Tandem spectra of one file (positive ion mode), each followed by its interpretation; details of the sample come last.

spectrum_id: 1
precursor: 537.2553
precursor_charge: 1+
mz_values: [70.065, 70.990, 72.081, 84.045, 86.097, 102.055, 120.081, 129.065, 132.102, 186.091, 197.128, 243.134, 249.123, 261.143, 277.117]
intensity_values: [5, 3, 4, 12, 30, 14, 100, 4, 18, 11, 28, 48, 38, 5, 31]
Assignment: Ion formula C25H37N4O9+; adduct and structure open. Likely class: Polypeptides. Confidence 1.00. Retention time: 2.8 min.
Peak formulas, by exact mass: 70.065 = C4H8N+ | 72.081 = C4H10N+ | 84.045 = C4H6NO+ | 86.097 = C5H12N+ | 102.055 = C4H8NO2+ | 120.081 = C8H10N+ | 132.102 = C6H14NO2+ | 186.091 = C12H12NO+ | 197.128 = C10H17N2O2+ | 243.134 = C11H19N2O4+ | 249.123 = C13H17N2O3+

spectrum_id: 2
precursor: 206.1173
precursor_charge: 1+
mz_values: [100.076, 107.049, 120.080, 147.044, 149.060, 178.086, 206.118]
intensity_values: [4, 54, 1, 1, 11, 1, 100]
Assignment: Ion formula C12H16NO2+; adduct and structure open. Confidence 0.99. Retention time: 2.8 min.
Peak formulas, by exact mass: 100.076 = C5H10NO+ | 107.049 = C7H7O+ (C5H9NO lost) | 149.060 = C9H9O2+ (C3H7N lost) | 206.118 = precursor

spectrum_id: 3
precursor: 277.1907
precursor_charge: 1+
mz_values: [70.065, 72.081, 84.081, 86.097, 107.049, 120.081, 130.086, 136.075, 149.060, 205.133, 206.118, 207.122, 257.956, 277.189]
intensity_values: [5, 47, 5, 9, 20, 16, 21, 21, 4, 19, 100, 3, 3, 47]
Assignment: Best ion formula, uncertain: C16H25N2O2+. Confidence 0.70. Retention time: 2.8 min.
Peak formulas, by exact mass: 70.065 = C4H8N+ | 72.081 = C4H10N+ | 84.081 = C5H10N+ | 86.097 = C5H12N+ | 107.049 = C7H7O+ | 120.081 = C8H10N+ | 130.086 = C6H12NO2+ | 136.075 = C8H10NO+ | 205.133 = C12H17N2O+ (C4H8O lost) | 206.118 = C12H16NO2+ (C4H9N lost) | 277.189 = precursor

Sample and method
Species: Mus musculus
Instrument: Q Exactive
Preparation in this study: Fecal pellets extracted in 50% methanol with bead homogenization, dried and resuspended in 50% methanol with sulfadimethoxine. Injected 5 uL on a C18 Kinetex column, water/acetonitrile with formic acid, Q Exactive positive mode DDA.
Time: day 48
Material: feces
Method: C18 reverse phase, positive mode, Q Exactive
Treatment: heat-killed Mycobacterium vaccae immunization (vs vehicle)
Setting: chronic disruption of rhythms
Social defeat: SD
Latitude and longitude as deposited: 40.10 N, 107.25 W
Strain: C57BL/6N
Project: ONR Primary - Stool
